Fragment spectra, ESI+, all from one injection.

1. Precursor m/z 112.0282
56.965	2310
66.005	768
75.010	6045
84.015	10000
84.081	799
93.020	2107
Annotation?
No confident match or formula. Retention 101 s.

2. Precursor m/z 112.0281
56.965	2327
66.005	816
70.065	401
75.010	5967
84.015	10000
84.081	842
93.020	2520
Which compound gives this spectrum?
No annotation. Retention 127 s.

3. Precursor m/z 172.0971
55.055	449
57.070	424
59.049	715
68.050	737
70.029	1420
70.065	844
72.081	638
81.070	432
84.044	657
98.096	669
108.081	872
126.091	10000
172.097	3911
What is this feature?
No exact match. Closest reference: 1-Methylpiperidine-2-carboxylic acid, CN1CCCCC1C(=O)O ([M+H]+ 144.1019), shifted by +27.9949 (+CO). That gives C8H13NO3 ([M+H]+). Treat the relationship as a lead only. Retention 137 s.
Fragment ions: 172.097 = C8H14NO3+ precursor; 126.091 = C7H12NO+ (CH2O2 lost); 98.096 = C6H12N+ (C2H2O3 lost); 84.044 = C4H6NO+ (C4H8O2 lost); 70.065 = C4H8N+ (C4H6O3 lost); 70.029 = C3H4NO+ (C5H10O2 lost); 68.050 = C4H6N+ (C4H8O3 lost); 55.055 = C4H7+ (C4H7NO3 lost)

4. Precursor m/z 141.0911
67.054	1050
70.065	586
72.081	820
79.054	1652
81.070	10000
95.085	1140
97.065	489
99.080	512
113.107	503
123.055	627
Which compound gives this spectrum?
The ion is C8H13O2+. (p = 1.00). Retention 147 s.
Fragment ions: 99.080 = C6H11O+ (C2H2O lost); 97.065 = C6H9O+ (C2H4O lost); 95.085 = C7H11+ (CH2O2 lost); 81.070 = C6H9+ (C2H4O2 lost); 79.054 = C6H7+ (C2H6O2 lost); 67.054 = C5H7+ (C3H6O2 lost)

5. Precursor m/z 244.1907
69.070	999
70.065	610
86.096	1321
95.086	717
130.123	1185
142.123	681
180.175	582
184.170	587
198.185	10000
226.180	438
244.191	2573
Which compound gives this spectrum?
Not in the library, but it fragments like a known compound (CCC=CCCCNC(C(=O)O)C(C)C) offset by +30.0106 = +CH2O. That gives C13H25NO3 ([M+H]+). Treat the relationship as a lead only. Retention 151 s.
Fragment ions: 244.191 = C13H26NO3+ precursor; 198.185 = C12H24NO+ (CH2O2 lost); 95.086 = C7H11+ (C6H15NO3 lost); 86.096 = C5H12N+ (C8H14O3 lost); 69.070 = C5H9+ (C8H17NO3 lost)

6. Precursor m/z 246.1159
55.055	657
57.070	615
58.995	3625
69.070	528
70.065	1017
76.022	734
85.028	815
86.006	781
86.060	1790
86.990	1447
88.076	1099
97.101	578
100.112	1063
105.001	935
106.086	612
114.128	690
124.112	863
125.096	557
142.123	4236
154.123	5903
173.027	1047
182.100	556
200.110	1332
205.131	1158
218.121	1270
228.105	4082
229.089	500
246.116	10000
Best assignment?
The ion is C11H20NO3S+. Likely class: Carboxylic acids and derivatives. (p = 0.98). Retention 155 s.
Fragment ions: 246.116 = C11H20NO3S+ precursor; 229.089 = C11H17O3S+ (NH3 lost); 228.105 = C11H18NO2S+ (H2O lost); 218.121 = C10H20NO2S+ (CO lost); 200.110 = C10H18NOS+ (CH2O2 lost); 182.100 = C10H16NS+ (CH2O2 + H2O lost); 173.027 = C7H9O3S+ (C4H11N lost); 154.123 = C9H16NO+ (C2H4O2S lost); 142.123 = C8H16NO+ (C3H4O2S lost); 125.096 = C8H13O+ (C3H7NO2S lost); 124.112 = C8H14N+ (C3H6O3S lost); 114.128 = C7H16N+ (C4H4O3S lost); 106.086 = C4H12NO2+ (C7H8OS lost); 105.001 = C3H5O2S+ (C8H15NO lost); 100.112 = C6H14N+ (C5H6O3S lost); 97.101 = C7H13+ (C4H7NO3S lost); 88.076 = C4H10NO+ (C7H10O2S lost); 86.990 = C3H3OS+ (C8H17NO2 lost); 86.060 = C4H8NO+ (C7H12O2S lost); 86.006 = C3H4NS+ (C8H16O3 lost); 85.028 = C4H5O2+ (C7H15NOS lost); 76.022 = C2H6NS+ (C9H14O3 lost); 70.065 = C4H8N+ (C7H12O3S lost); 69.070 = C5H9+ (C6H11NO3S lost); 58.995 = C2H3S+ (C9H17NO3 lost); 57.070 = C4H9+ (C7H11NO3S lost); 55.055 = C4H7+ (C7H13NO3S lost)

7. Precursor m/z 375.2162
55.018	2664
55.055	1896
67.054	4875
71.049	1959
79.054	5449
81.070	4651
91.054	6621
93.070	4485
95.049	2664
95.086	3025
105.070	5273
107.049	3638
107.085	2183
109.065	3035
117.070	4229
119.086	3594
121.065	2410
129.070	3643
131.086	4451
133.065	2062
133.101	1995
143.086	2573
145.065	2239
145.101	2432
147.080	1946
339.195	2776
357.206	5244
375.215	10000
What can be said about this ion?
The ion is best explained as C22H31O5+. Retention 156 s.
Fragment ions: 375.215 = C22H31O5+ precursor; 357.206 = C22H29O4+ (H2O lost); 339.195 = C22H27O3+ (2 H2O lost); 147.080 = C10H11O+; 145.101 = C11H13+; 145.065 = C10H9O+; 143.086 = C11H11+; 133.101 = C10H13+; 133.065 = C9H9O+; 131.086 = C10H11+; 129.070 = C10H9+; 121.065 = C8H9O+; 119.086 = C9H11+; 117.070 = C9H9+; 109.065 = C7H9O+; 107.085 = C8H11+; 107.049 = C7H7O+; 105.070 = C8H9+; 95.086 = C7H11+; 95.049 = C6H7O+; 93.070 = C7H9+; 91.054 = C7H7+; 81.070 = C6H9+; 79.054 = C6H7+; 71.049 = C4H7O+; 67.054 = C5H7+; 55.055 = C4H7+; 55.018 = C3H3O+

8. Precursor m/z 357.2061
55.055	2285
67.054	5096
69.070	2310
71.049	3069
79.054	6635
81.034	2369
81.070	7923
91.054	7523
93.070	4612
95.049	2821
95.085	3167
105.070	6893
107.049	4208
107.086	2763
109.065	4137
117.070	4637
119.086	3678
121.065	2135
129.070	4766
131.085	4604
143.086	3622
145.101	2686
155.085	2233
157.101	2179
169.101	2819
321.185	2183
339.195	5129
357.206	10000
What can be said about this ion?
The ion is C22H29O4+. (p = 0.91) Co-elutes with scan 7, which gives this ion as a fragment: possibly formed in the source. Retention 158 s.
Fragment ions: 357.206 = C22H29O4+ precursor; 339.195 = C22H27O3+ (H2O lost); 321.185 = C22H25O2+ (2 H2O lost); 169.101 = C13H13+ (C9H16O4 lost); 157.101 = C12H13+; 155.085 = C12H11+; 145.101 = C11H13+; 143.086 = C11H11+; 131.085 = C10H11+; 129.070 = C10H9+; 121.065 = C8H9O+; 119.086 = C9H11+; 117.070 = C9H9+; 109.065 = C7H9O+; 107.086 = C8H11+; 107.049 = C7H7O+; 105.070 = C8H9+; 95.085 = C7H11+; 95.049 = C6H7O+; 93.070 = C7H9+; 91.054 = C7H7+; 81.070 = C6H9+; 81.034 = C5H5O+; 79.054 = C6H7+; 71.049 = C4H7O+; 69.070 = C5H9+; 67.054 = C5H7+; 55.055 = C4H7+

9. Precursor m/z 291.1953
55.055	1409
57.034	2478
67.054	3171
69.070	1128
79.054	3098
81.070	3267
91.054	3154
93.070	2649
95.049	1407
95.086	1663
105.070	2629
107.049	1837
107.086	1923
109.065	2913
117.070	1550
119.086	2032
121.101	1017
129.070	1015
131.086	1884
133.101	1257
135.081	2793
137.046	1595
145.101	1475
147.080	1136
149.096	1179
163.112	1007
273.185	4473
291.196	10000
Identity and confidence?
The ion is C18H27O3+. (p = 1.00). Retention 160 s.
Fragment ions: 291.196 = C18H27O3+ precursor; 273.185 = C18H25O2+ (H2O lost); 163.112 = C11H15O+ (C7H12O2 lost); 149.096 = C10H13O+ (C8H14O2 lost); 147.080 = C10H11O+ (C8H16O2 lost); 145.101 = C11H13+ (C7H14O3 lost); 135.081 = C9H11O+ (C9H16O2 lost); 133.101 = C10H13+ (C8H14O3 lost); 131.086 = C10H11+ (C8H16O3 lost); 129.070 = C10H9+ (C8H18O3 lost); 121.101 = C9H13+ (C9H14O3 lost); 119.086 = C9H11+ (C9H16O3 lost); 117.070 = C9H9+ (C9H18O3 lost); 109.065 = C7H9O+ (C11H18O2 lost); 107.086 = C8H11+ (C10H16O3 lost); 107.049 = C7H7O+ (C11H20O2 lost); 105.070 = C8H9+ (C10H18O3 lost); 95.086 = C7H11+ (C11H16O3 lost); 95.049 = C6H7O+ (C12H20O2 lost); 93.070 = C7H9+ (C11H18O3 lost); 91.054 = C7H7+; 81.070 = C6H9+; 79.054 = C6H7+; 69.070 = C5H9+; 67.054 = C5H7+; 57.034 = C3H5O+; 55.055 = C4H7+

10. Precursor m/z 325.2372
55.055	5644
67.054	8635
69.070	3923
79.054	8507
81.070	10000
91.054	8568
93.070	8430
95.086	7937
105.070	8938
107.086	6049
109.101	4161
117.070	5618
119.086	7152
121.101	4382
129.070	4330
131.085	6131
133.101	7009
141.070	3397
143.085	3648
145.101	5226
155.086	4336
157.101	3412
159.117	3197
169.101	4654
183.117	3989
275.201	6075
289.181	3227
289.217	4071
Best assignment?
The ion is C19H33O4+. (p = 1.00). Retention 162 s.
Fragment ions: 289.217 = C19H29O2+ (2 H2O lost); 275.201 = C18H27O2+ (CH6O2 lost); 169.101 = C13H13+ (C6H20O4 lost); 159.117 = C12H15+ (C7H18O4 lost); 157.101 = C12H13+ (C7H20O4 lost); 155.086 = C12H11+ (C7H22O4 lost); 145.101 = C11H13+ (C8H20O4 lost); 143.085 = C11H11+ (C8H22O4 lost); 141.070 = C11H9+ (C8H24O4 lost); 133.101 = C10H13+ (C9H20O4 lost); 131.085 = C10H11+ (C9H22O4 lost); 129.070 = C10H9+ (C9H24O4 lost); 121.101 = C9H13+; 119.086 = C9H11+; 117.070 = C9H9+; 109.101 = C8H13+; 107.086 = C8H11+; 105.070 = C8H9+; 95.086 = C7H11+; 93.070 = C7H9+; 91.054 = C7H7+; 81.070 = C6H9+; 79.054 = C6H7+; 69.070 = C5H9+; 67.054 = C5H7+; 55.055 = C4H7+

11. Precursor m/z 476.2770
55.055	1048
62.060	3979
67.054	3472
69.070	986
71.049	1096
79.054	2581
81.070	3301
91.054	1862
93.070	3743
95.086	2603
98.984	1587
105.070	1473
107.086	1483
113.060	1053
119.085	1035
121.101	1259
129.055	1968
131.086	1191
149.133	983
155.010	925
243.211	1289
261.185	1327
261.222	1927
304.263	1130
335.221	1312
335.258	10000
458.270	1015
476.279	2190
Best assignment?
LPE 18:3, C23H42NO7P, [M+H]+; lysophosphatidylethanolamine by its class-specific fragments. Retention 163 s.
Fragment ions: 476.279 = C23H43NO7P+ precursor; 335.258 = C21H35O3+ (C2H8NO4P lost); 335.221 = C20H31O4+ (C3H12NO3P lost); 304.263 = C20H34NO+ (C3H9O6P lost); 261.222 = C18H29O+; 261.185 = C17H25O2+; 243.211 = C18H27+; 155.010 = C3H8O5P+; 149.133 = C11H17+; 131.086 = C10H11+; 129.055 = C6H9O3+; 121.101 = C9H13+; 119.085 = C9H11+; 113.060 = C6H9O2+; 107.086 = C8H11+; 105.070 = C8H9+; 98.984 = H4O4P+; 95.086 = C7H11+; 93.070 = C7H9+; 91.054 = C7H7+; 81.070 = C6H9+; 79.054 = C6H7+; 71.049 = C4H7O+; 69.070 = C5H9+; 67.054 = C5H7+; 62.060 = C2H8NO+; 55.055 = C4H7+

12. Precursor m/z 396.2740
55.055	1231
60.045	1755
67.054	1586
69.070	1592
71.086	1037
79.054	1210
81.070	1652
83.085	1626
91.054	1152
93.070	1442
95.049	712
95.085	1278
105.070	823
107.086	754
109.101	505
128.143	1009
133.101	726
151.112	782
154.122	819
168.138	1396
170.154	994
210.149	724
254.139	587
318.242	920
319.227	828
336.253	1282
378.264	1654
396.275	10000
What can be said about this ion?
The ion is C22H38NO5+. (p = 0.99). Retention 167 s.
Fragment ions: 396.275 = C22H38NO5+ precursor; 378.264 = C22H36NO4+ (H2O lost); 336.253 = C20H34NO3+ (C2H4O2 lost); 319.227 = C20H31O3+ (C2H7NO2 lost); 318.242 = C20H32NO2+ (C2H6O3 lost); 254.139 = C13H20NO4+ (C9H18O lost); 210.149 = C12H20NO2+ (C10H18O3 lost); 170.154 = C10H20NO+; 168.138 = C10H18NO+; 154.122 = C9H16NO+; 151.112 = C10H15O+; 133.101 = C10H13+; 128.143 = C8H18N+; 109.101 = C8H13+; 107.086 = C8H11+; 105.070 = C8H9+; 95.085 = C7H11+; 95.049 = C6H7O+; 93.070 = C7H9+; 91.054 = C7H7+; 83.085 = C6H11+; 81.070 = C6H9+; 79.054 = C6H7+; 71.086 = C5H11+; 69.070 = C5H9+; 67.054 = C5H7+; 60.045 = C2H6NO+; 55.055 = C4H7+

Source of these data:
Species: Mus musculus
Mass spectrometer: Q Exactive
Study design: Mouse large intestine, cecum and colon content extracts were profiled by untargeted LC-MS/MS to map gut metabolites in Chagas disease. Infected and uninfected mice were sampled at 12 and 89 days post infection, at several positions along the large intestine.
Time: 89 days post infection
Setting: 2.5 cm from anus
Health: healthy
Treatment: uninfected control
Method: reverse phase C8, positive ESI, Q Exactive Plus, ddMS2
Material: large intestine tissue
Project: Mice GIMap Large-Intestine Positive
